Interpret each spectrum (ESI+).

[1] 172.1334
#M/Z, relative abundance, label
55.054, 23, C4H7+
57.033, 3, 
57.070, 3, 
59.049, 4, C3H7O+
60.044, 1, 
65.038, 2, 
67.054, 100, C5H7+
69.070, 4, 
71.049, 2, 
79.054, 2, 
81.070, 14, C6H9+
83.085, 4, 
85.065, 1, 
91.054, 4, 
93.070, 2, 
95.085, 6, C7H11+
107.086, 1, 
109.101, 18, C8H13+
Which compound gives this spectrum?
Composition C9H18NO2+; not identified further. Confidence 0.99. RT = 15.1 min

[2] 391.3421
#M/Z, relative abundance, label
71.086, 3, 
72.081, 3, 
81.070, 3, 
89.060, 100, 
97.101, 2, 
98.060, 4, 
107.070, 2, 
133.086, 22, 
149.024, 21, 
151.096, 4, C6H15O4+
152.107, 2, 
170.118, 5, 
177.113, 2, 
195.123, 5, C8H19O5+
What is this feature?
Likely formula C22H46O5 ([M+H]+, ion C22H47O5+). Likely class: Organooxygen compounds. Confidence 0.98. RT = 15.1 min.
Candidates for C22H46O5 [M+H]+, with the chance of each: 2-[2-[2-(2-tetradecoxyethoxy)ethoxy]ethoxy]ethanol, CCCCCCCCCCCCCCOCCOCCOCCOCCO (0.48); CCCCCCCCCCC(C)CCOCCOCCOCCOCCO (in silico) (0.03); not listed (0.49)

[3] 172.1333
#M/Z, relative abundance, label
55.054, 23, C4H7+
56.049, 1, 
57.033, 3, 
57.070, 4, 
59.049, 4, 
60.044, 2, 
65.038, 2, 
67.054, 100, C5H7+
69.070, 3, 
71.049, 2, 
79.054, 2, 
81.070, 14, C6H9+
83.085, 4, C6H11+
85.065, 2, 
91.054, 4, 
93.070, 2, 
95.085, 6, C7H11+
107.086, 1, 
109.101, 18, C8H13+
Identity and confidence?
Composition C9H18NO2+; not identified further. Confidence 0.99. RT = 15.4 min

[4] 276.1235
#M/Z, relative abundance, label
67.054, 3, 
70.065, 10, C4H8N+
71.073, 1, 
91.054, 2, 
98.060, 30, C5H8NO+
105.073, 1, 
109.101, 3, 
119.049, 3, 
133.103, 2, 
147.044, 8, C9H7O2+
147.081, 1, 
162.031, 9, 
163.040, 1, 
175.039, 13, C10H7O3+
190.026, 48, C10H6O4+•
205.050, 100, C11H9O4+
205.083, 2, 
232.943, 1, 
Identity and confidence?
Likely formula C15H17NO4 ([M+H]+, ion C15H18NO4+). Confidence 0.99. RT = 15.5 min.
Candidates for C15H17NO4 [M+H]+, with the chance of each: COc1cc2c(cc1C=CC(=O)N1CCCC1)OCO2 (0.49); COc1cc(C=CC(=O)N2CCCC2)cc2c1OCO2 (0.05); not listed (0.46)

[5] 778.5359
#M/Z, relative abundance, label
86.096, 31, C5H12N+
93.070, 3, 
95.085, 6, C7H11+
107.086, 2, 
109.101, 4, C8H13+
119.085, 2, 
121.101, 5, C9H13+
123.117, 2, 
135.117, 2, 
145.102, 1, 
146.982, 100, C2H5NaO4P+
147.117, 2, 
149.133, 1, 
164.992, 3, 
184.074, 6, 
188.009, 2, 
224.873, 1, 
239.237, 1, 
261.221, 1, 
441.238, 4, 
463.221, 6, C23H37NaO6P+
478.322, 2, 
501.816, 1, 
555.638, 1, 
573.487, 25, C37H65O4+
595.469, 35, 
595.578, 2, 
670.626, 1, 
Best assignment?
Likely formula C42H78NO8P ([M+Na]+, ion C42H78NNaO8P+). Likely class: Glycerophospholipids. Confidence 0.91. RT = 15.7 min

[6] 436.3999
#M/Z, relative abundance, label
87.044, 4, C4H7O2+
89.060, 100, 
90.063, 5, 
107.941, 3, 
133.086, 35, 
151.097, 7, C6H15O4+
154.122, 7, C9H16NO+
195.123, 19, C8H19O5+
226.027, 4, 
309.181, 4, 
Identity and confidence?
Likely formula C24H50O5 ([M+NH4]+, ion C24H54NO5+). Likely class: Organooxygen compounds. Confidence 0.91. RT = 15.1 min.
Candidates for C24H50O5 [M+NH4]+, with the chance of each: 2-[2-[2-(2-hexadecoxyethoxy)ethoxy]ethoxy]ethanol, CCCCCCCCCCCCCCCCOCCOCCOCCOCCO (0.51); not listed (0.49)

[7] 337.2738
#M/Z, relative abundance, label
67.054, 88, C5H7+
69.070, 46, C5H9+
71.086, 3, 
79.054, 17, C6H7+
81.070, 100, C6H9+
83.049, 4, 
83.085, 23, C6H11+
85.065, 2, 
91.054, 16, C7H7+
93.070, 26, C7H9+
95.085, 84, C7H11+
97.065, 6, C6H9O+
97.101, 8, C7H13+
105.070, 12, C8H9+
107.085, 14, C8H11+
109.101, 32, C8H13+
111.080, 3, 
119.086, 11, C9H11+
121.101, 10, C9H13+
123.117, 9, C9H15+
133.101, 8, C10H13+
135.117, 3, 
137.132, 3, 
147.117, 5, C11H15+
149.133, 3, 
161.132, 3, 
175.150, 3, 
232.872, 5, 
Best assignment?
Composition C21H37O3+; not identified further. Confidence 1.00. RT = 14.9 min

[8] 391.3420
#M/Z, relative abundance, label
67.054, 9, C5H7+
71.085, 5, C5H11+
72.081, 6, 
79.054, 6, C6H7+
81.070, 8, C6H9+
85.028, 3, 
89.060, 100, 
93.070, 4, C7H9+
95.085, 5, C7H11+
97.028, 4, C5H5O2+
97.101, 5, C7H13+
98.060, 3, 
109.101, 4, C8H13+
133.086, 21, 
147.117, 4, C11H15+
149.024, 37, 
170.118, 8, 
172.991, 8, 
195.123, 5, C8H19O5+
322.729, 3, 
Which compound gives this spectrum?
Likely formula C22H46O5 ([M+H]+, ion C22H47O5+). Likely class: Organooxygen compounds. Confidence 0.95. RT = 15.4 min.
Candidates for C22H46O5 [M+H]+, with the chance of each: 2-[2-[2-(2-tetradecoxyethoxy)ethoxy]ethoxy]ethanol, CCCCCCCCCCCCCCOCCOCCOCCOCCO (0.48); CCCCCCCCCCC(C)CCOCCOCCOCCOCCO (in silico) (0.03); not listed (0.49)

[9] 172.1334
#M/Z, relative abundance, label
55.054, 23, C4H7+
57.033, 3, 
57.070, 4, 
59.049, 4, 
65.038, 2, 
67.054, 100, C5H7+
69.070, 3, 
71.049, 2, 
79.054, 2, 
81.070, 14, C6H9+
83.085, 4, 
85.065, 2, 
91.054, 3, 
93.070, 2, 
95.085, 6, C7H11+
109.101, 18, C8H13+
Best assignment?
Composition C9H18NO2+; not identified further. Confidence 0.99. RT = 14.7 min

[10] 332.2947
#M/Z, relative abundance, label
67.054, 31, C5H7+
69.070, 12, C5H9+
70.065, 26, C4H8N+
72.081, 79, C4H10N+
79.054, 15, C6H7+
81.033, 17, C5H5O+
81.070, 36, C6H9+
83.085, 6, C6H11+
91.054, 15, C7H7+
93.070, 14, C7H9+
95.049, 9, C6H7O+
95.085, 32, C7H11+
97.101, 5, C7H13+
98.060, 100, C5H8NO+
107.085, 11, C8H11+
109.101, 15, C8H13+
119.086, 5, C9H11+
121.101, 12, C9H13+
123.117, 5, C9H15+
124.076, 8, C7H10NO+
126.091, 8, C7H12NO+
135.117, 7, C10H15+
138.092, 4, C8H12NO+
140.107, 6, C8H14NO+
150.092, 4, C9H12NO+
152.107, 6, C9H14NO+
164.107, 5, C10H14NO+
332.296, 46, C22H38NO+ (precursor)
Annotation?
Composition C22H38NO+; not identified further. Confidence 1.00. RT = 15.6 min

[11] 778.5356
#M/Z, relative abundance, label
86.096, 26, C5H12N+
91.054, 2, 
93.070, 3, 
95.085, 6, C7H11+
97.101, 1, 
107.085, 3, 
109.101, 3, 
119.085, 1, 
121.101, 3, 
123.117, 1, 
125.000, 1, 
131.086, 1, 
135.117, 3, 
140.006, 1, 
145.101, 1, 
146.982, 100, C2H5NaO4P+
149.132, 1, 
173.134, 1, 
184.073, 15, 
239.237, 2, 
239.764, 1, 
418.417, 1, 
441.240, 2, 
463.223, 8, C23H37NaO6P+
573.489, 19, C37H65O4+
595.470, 27, 
684.819, 1, 
Which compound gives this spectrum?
Likely formula C42H78NO8P ([M+Na]+, ion C42H78NNaO8P+). Confidence 0.91. RT = 15.6 min

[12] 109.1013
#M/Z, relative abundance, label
53.038, 6, C4H5+
55.054, 22, C4H7+
65.038, 13, C5H5+
67.054, 100, C5H7+
68.050, 1, 
68.057, 2, 
69.070, 6, C5H9+
70.942, 7, 
79.007, 1, 
79.054, 20, C6H7+
79.891, 1, 
80.062, 2, 
81.070, 23, C6H9+
88.952, 5, 
91.054, 3, 
95.049, 1, 
109.101, 5, C8H13+ (precursor)
Which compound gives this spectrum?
Composition C8H13+; not identified further. Confidence 1.00. RT = 14.6 min

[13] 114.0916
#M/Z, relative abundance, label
53.039, 2, 
54.034, 2, 
55.018, 16, C3H3O+
55.054, 46, C4H7+
56.049, 3, 
58.065, 6, C3H8N+
63.927, 7, 
67.054, 14, C5H7+
68.049, 9, C4H6N+
69.044, 5, 
69.070, 62, C5H9+
70.048, 9, 
70.065, 5, C4H8N+
71.049, 3, 
72.044, 2, 
72.081, 12, C4H10N+
72.084, 2, 
79.054, 81, C6H7+
81.057, 3, 
86.060, 3, C4H8NO+
86.096, 7, C5H12N+
91.000, 7, 
95.049, 6, 
96.081, 30, C6H10N+
97.065, 10, C6H9O+
103.946, 2, 
104.954, 4, 
114.091, 100, C6H12NO+ (precursor)
Annotation?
Composition C6H12NO+; not identified further. Confidence 1.00. RT = 15.7 min

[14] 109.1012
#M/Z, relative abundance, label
53.039, 6, C4H5+
55.054, 27, C4H7+
65.038, 12, C5H5+
67.054, 100, C5H7+
69.045, 1, 
69.070, 6, C5H9+
70.942, 4, 
71.940, 2, 
79.054, 18, C6H7+
80.062, 2, 
81.070, 24, C6H9+
88.952, 4, 
94.077, 1, 
109.101, 5, C8H13+ (precursor)
Identity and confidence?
Composition C8H13+; not identified further. Confidence 1.00. RT = 14.6 min

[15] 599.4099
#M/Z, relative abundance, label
81.070, 26, C6H9+
93.070, 41, C7H9+
95.085, 34, C7H11+
105.070, 28, C8H9+
107.085, 55, C8H11+
119.085, 55, C9H11+
121.101, 78, C9H13+
131.086, 29, C10H11+
133.101, 44, C10H13+
143.086, 33, C11H11+
145.101, 53, C11H13+
147.080, 44, C10H11O+
151.075, 42, C9H11O2+
157.101, 50, C12H13+
159.117, 42, C12H15+
165.091, 100, C10H13O2+
167.107, 52, C10H15O2+
169.101, 31, C13H13+
171.117, 47, C13H15+
173.133, 30, C13H17+
183.117, 36, C14H15+
185.133, 29, C14H17+
189.128, 29, C13H17O+
197.133, 34, C15H17+
203.143, 51, C14H19O+
209.133, 32, C16H17+
221.154, 98, C14H21O2+
233.154, 94, C15H21O2+
Annotation?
Best ion formula, uncertain: C40H55O4+. Confidence 0.79. RT = 14.9 min

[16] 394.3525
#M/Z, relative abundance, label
71.085, 3, 
72.081, 4, 
73.084, 2, 
87.044, 2, 
89.060, 100, 
98.060, 3, 
107.070, 3, 
133.086, 37, 
151.097, 7, C6H15O4+
177.112, 4, 
195.123, 15, C8H19O5+
211.118, 1, 
377.261, 1, 
What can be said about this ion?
Likely formula C21H44O5 ([M+NH4]+, ion C21H48NO5+). Likely class: Organooxygen compounds. Confidence 0.96. RT = 15.6 min.
Candidates for C21H44O5 [M+NH4]+, with the chance of each: 2-[2-[2-(2-tridecoxyethoxy)ethoxy]ethoxy]ethanol, CCCCCCCCCCCCCOCCOCCOCCOCCO (0.13); 2-[2-[2-(2-tridecan-7-yloxyethoxy)ethoxy]ethoxy]ethanol, CCCCCCC(CCCCCC)OCCOCCOCCOCCO (0.06); CCCCCCCCCCCC(C)OCCOCCOCCOCCO (in silico) (0.04); not listed (0.77)

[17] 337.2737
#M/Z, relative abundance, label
67.054, 85, C5H7+
69.070, 47, C5H9+
79.054, 22, C6H7+
81.070, 100, C6H9+
83.049, 3, 
83.085, 26, C6H11+
91.054, 13, C7H7+
93.070, 24, C7H9+
95.049, 2, 
95.085, 78, C7H11+
97.065, 5, C6H9O+
97.101, 12, C7H13+
99.080, 2, 
105.070, 10, C8H9+
107.085, 13, C8H11+
109.101, 31, C8H13+
111.080, 4, 
119.086, 10, C9H11+
121.101, 11, C9H13+
123.117, 11, C9H15+
125.096, 2, 
133.101, 11, C10H13+
135.117, 6, C10H15+
137.133, 3, 
147.117, 8, C11H15+
149.133, 3, 
161.133, 6, C12H17+
175.148, 2, 
Which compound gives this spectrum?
Composition C21H37O3+; not identified further. Confidence 1.00. RT = 15.4 min

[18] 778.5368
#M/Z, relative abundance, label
86.096, 28, C5H12N+
91.054, 1, 
93.070, 4, 
95.085, 7, C7H11+
97.101, 2, 
107.086, 2, 
108.950, 1, 
109.101, 4, 
121.101, 4, 
133.101, 1, 
135.116, 2, 
145.119, 1, 
146.982, 100, C2H5NaO4P+
159.117, 2, 
184.074, 15, 
201.835, 2, 
323.320, 2, 
441.236, 3, 
463.224, 6, 
573.490, 20, 
595.471, 29, 
Annotation?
Likely formula C42H78NO8P ([M+Na]+, ion C42H78NNaO8P+). Likely class: Glycerophospholipids. Confidence 0.92. RT = 15.6 min

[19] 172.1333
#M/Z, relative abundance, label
55.054, 22, C4H7+
57.033, 3, 
57.070, 3, 
59.049, 4, C3H7O+
60.044, 1, 
65.038, 2, 
67.054, 100, C5H7+
69.070, 3, 
71.049, 2, 
79.054, 2, 
81.070, 14, C6H9+
83.085, 4, 
85.065, 2, 
91.054, 3, 
93.070, 2, 
95.086, 5, C7H11+
107.086, 1, 
109.101, 17, C8H13+
119.086, 1, 
Best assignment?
Composition C9H18NO2+; not identified further. Confidence 0.99. RT = 14.6 min

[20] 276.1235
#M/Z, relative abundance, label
67.054, 2, 
70.065, 12, C4H8N+
72.080, 2, 
91.054, 3, 
98.060, 34, C5H8NO+
109.101, 1, 
119.049, 3, 
133.104, 2, 
147.044, 6, C9H7O2+
147.080, 2, 
162.031, 8, 
175.039, 10, C10H7O3+
190.026, 51, C10H6O4+•
205.050, 100, C11H9O4+
276.123, 2, C15H18NO4+ (precursor)
What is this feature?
Likely formula C15H17NO4 ([M+H]+, ion C15H18NO4+). Confidence 0.99. RT = 14.6 min.
Candidates for C15H17NO4 [M+H]+, with the chance of each: COc1cc2c(cc1C=CC(=O)N1CCCC1)OCO2 (0.49); COc1cc(C=CC(=O)N2CCCC2)cc2c1OCO2 (0.05); not listed (0.46)

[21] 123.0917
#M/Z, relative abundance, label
53.039, 1, C4H5+
54.034, 1, C3H4N+
55.054, 6, C4H7+
56.049, 1, C3H6N+
65.038, 2, 
67.041, 4, 
67.054, 3, 
79.054, 4, 
80.049, 3, C5H6N+
80.057, 6, 
81.057, 1, 
81.070, 4, 
82.065, 29, C5H8N+
95.049, 1, 
107.061, 1, 
107.068, 1, 
108.068, 2, 
108.076, 1, 
123.092, 100, C7H11N2+ (precursor)
Identity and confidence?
Level 3: C7H10N2 | [M+H]+ | 2,3,5-Trimethylpyrazine or isomer | Cc1cnc(C)c(C)n1. RT = 15.6 min

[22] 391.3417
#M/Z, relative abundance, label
71.085, 2, 
72.081, 3, 
81.070, 3, 
89.059, 100, 
98.060, 2, 
102.063, 2, 
125.095, 2, 
133.086, 23, 
149.023, 26, 
151.096, 2, 
170.118, 3, 
177.112, 3, 
189.936, 2, 
195.123, 4, C8H19O5+
What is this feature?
Likely formula C22H46O5 ([M+H]+, ion C22H47O5+). Confidence 0.98. RT = 15.2 min.
Candidates for C22H46O5 [M+H]+, with the chance of each: 2-[2-[2-(2-tetradecoxyethoxy)ethoxy]ethoxy]ethanol, CCCCCCCCCCCCCCOCCOCCOCCOCCO (0.48); CCCCCCCCCCC(C)CCOCCOCCOCCOCCO (in silico) (0.03); not listed (0.49)

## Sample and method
Species: Piper
Mass spectrometer: Orbitrap ID-X
Study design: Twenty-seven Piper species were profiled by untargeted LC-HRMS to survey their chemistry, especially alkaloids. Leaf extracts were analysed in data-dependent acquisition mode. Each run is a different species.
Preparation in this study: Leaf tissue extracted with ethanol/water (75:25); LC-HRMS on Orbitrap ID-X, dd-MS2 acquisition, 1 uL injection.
Extract: ethanol/water 75:25
Material: leaf
Method: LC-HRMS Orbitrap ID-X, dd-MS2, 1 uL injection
Project: Piper Plants LC-HRMS Screening
MassIVE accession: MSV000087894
